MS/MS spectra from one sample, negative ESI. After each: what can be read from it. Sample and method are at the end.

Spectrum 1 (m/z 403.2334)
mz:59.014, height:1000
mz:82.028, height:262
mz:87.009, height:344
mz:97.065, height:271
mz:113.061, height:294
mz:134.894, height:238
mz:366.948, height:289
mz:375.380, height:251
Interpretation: Ion formula C20H35O8-; adduct and structure open. tR 191 s. Collision energy 30.
Assigned peaks: 113.061 = C6H9O2-; 97.065 = C6H9O-; 87.009 = C3H3O3-; 59.014 = C2H3O2-

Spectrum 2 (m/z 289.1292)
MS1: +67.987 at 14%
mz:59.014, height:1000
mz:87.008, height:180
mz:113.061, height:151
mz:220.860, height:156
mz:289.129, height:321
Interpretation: Ion formula C13H21O7-; adduct and structure open. tR 192 s. Collision energy 30.
Assigned peaks: 289.129 = C13H21O7- precursor; 113.061 = C6H9O2-; 87.008 = C3H3O3-; 59.014 = C2H3O2-

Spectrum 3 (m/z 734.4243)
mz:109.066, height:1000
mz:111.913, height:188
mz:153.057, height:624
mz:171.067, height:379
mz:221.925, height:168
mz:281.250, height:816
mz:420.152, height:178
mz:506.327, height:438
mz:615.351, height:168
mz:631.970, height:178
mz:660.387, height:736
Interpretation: Ion formula C36H65NO12P-; adduct and structure open. tR 192 s. Collision energy 30.
Assigned peaks: 660.387 = C33H59NO10P-; 615.351 = C28H56O12P-; 506.327 = C25H49NO7P-; 171.067 = C8H11O4-; 153.057 = C8H9O3-; 109.066 = C7H9O-

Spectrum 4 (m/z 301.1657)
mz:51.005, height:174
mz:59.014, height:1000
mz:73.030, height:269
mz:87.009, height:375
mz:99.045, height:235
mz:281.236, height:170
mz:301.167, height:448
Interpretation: Ion formula C15H25O6-; adduct and structure open. tR 192 s. Collision energy 30.
Assigned peaks: 301.167 = C15H25O6- precursor; 99.045 = C5H7O2-; 87.009 = C3H3O3-; 73.030 = C3H5O2-; 59.014 = C2H3O2-

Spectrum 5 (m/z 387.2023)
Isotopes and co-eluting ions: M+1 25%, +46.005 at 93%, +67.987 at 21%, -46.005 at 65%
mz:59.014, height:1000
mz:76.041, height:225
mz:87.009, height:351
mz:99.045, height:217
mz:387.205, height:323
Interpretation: Ion formula C19H31O8-; adduct and structure open. tR 192 s. Collision energy 30.
Assigned peaks: 387.205 = C19H31O8- precursor; 99.045 = C5H7O2-; 87.009 = C3H3O3-; 59.014 = C2H3O2-

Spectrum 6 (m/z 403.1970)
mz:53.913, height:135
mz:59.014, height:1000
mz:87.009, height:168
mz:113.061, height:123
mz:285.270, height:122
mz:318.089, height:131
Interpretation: Ion formula C19H31O9-; adduct and structure open. tR 192 s. Collision energy 30.
Assigned peaks: 113.061 = C6H9O2-; 87.009 = C3H3O3-; 59.014 = C2H3O2-

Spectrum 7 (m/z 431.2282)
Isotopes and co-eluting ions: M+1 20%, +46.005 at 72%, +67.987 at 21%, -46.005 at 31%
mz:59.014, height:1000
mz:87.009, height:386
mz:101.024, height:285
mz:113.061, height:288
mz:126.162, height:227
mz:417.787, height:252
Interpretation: Ion formula C21H35O9-; adduct and structure open. tR 193 s. Collision energy 30.
Assigned peaks: 113.061 = C6H9O2-; 101.024 = C4H5O3-; 87.009 = C3H3O3-; 59.014 = C2H3O2-

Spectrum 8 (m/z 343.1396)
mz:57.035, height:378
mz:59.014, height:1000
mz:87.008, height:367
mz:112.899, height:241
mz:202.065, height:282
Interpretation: Ion formula C16H23O8-; adduct and structure open. tR 193 s. Collision energy 30.
Assigned peaks: 87.008 = C3H3O3-; 59.014 = C2H3O2-; 57.035 = C3H5O-

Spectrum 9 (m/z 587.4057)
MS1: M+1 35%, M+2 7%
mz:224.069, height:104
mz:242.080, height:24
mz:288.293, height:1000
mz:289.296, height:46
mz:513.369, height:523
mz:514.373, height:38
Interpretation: Unassigned. tR 193 s. Collision energy 30.

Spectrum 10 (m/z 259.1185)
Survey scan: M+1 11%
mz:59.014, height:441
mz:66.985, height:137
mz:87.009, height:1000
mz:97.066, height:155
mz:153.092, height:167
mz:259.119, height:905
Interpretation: Ion formula C12H19O6-; adduct and structure open. tR 194 s. Collision energy 30.
Assigned peaks: 259.119 = C12H19O6- precursor; 153.092 = C9H13O2-; 97.066 = C6H9O-; 87.009 = C3H3O3-; 59.014 = C2H3O2-

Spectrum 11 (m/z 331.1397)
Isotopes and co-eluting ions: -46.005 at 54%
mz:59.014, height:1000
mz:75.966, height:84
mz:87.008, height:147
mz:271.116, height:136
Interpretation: Ion formula C15H23O8-; adduct and structure open. tR 194 s. Collision energy 30.
Assigned peaks: 87.008 = C3H3O3-; 59.014 = C2H3O2-

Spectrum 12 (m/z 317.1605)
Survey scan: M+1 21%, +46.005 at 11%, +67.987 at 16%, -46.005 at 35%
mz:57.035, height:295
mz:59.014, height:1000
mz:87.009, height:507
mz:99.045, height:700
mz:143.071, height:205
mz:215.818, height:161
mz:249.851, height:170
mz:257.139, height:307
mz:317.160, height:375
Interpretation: Ion formula C15H25O7-; adduct and structure open. tR 194 s. Collision energy 30.
Assigned peaks: 317.160 = C15H25O7- precursor; 257.139 = C13H21O5-; 143.071 = C7H11O3-; 99.045 = C5H7O2-; 87.009 = C3H3O3-; 59.014 = C2H3O2-; 57.035 = C3H5O-

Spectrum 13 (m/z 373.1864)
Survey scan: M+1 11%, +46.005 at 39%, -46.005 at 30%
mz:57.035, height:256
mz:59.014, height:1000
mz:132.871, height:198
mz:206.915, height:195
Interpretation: Ion formula C18H29O8-; adduct and structure open. tR 195 s. Collision energy 30.
Assigned peaks: 59.014 = C2H3O2-; 57.035 = C3H5O-

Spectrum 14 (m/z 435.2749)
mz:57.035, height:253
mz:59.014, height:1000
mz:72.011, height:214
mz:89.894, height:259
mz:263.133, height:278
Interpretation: Ion formula C25H39O6-; adduct and structure open. tR 195 s. Collision energy 30.
Assigned peaks: 59.014 = C2H3O2-; 57.035 = C3H5O-

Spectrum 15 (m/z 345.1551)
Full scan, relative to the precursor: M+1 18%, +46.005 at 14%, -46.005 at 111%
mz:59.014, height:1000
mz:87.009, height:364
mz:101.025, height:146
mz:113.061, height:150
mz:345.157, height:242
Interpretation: Ion formula C16H25O8-; adduct and structure open. tR 195 s. Collision energy 30.
Assigned peaks: 345.157 = C16H25O8- precursor; 113.061 = C6H9O2-; 101.025 = C4H5O3-; 87.009 = C3H3O3-; 59.014 = C2H3O2-

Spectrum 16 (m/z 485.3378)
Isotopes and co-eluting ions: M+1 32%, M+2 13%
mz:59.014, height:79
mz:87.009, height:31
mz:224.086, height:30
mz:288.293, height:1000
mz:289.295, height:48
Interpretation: Unassigned. tR 195 s. Collision energy 30.

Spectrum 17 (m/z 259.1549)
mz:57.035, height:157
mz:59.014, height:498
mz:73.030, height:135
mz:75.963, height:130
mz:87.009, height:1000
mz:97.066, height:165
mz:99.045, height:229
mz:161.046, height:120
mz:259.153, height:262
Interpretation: Ion formula C13H23O5-; adduct and structure open. tR 195 s. Collision energy 30.
Assigned peaks: 259.153 = C13H23O5- precursor; 161.046 = C6H9O5-; 99.045 = C5H7O2-; 97.066 = C6H9O-; 87.009 = C3H3O3-; 73.030 = C3H5O2-; 59.014 = C2H3O2-; 57.035 = C3H5O-

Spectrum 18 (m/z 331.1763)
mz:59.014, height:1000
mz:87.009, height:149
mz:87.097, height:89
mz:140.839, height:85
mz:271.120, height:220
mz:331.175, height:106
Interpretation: Ion formula C16H27O7-; adduct and structure open. tR 195 s. Collision energy 30.
Assigned peaks: 331.175 = C16H27O7- precursor; 87.009 = C3H3O3-; 59.014 = C2H3O2-

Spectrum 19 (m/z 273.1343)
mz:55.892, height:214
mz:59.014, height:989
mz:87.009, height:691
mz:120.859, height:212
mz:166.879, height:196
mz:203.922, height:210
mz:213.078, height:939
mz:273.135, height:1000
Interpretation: Ion formula C13H21O6-; adduct and structure open. tR 197 s. Collision energy 30.
Assigned peaks: 273.135 = C13H21O6- precursor; 213.078 = C10H13O5-; 87.009 = C3H3O3-; 59.014 = C2H3O2-

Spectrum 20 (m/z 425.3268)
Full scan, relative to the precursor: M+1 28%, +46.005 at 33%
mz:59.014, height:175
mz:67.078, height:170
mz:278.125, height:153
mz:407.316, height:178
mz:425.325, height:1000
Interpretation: Ion formula C25H45O5-; adduct and structure open. tR 197 s. Collision energy 30.
Assigned peaks: 425.325 = C25H45O5- precursor; 407.316 = C25H43O4-; 59.014 = C2H3O2-

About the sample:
Instrument: Thermo Orbitrap ID-X Tribrid
Method: negative mode lipidomics, C18
Run type: pooled QC
This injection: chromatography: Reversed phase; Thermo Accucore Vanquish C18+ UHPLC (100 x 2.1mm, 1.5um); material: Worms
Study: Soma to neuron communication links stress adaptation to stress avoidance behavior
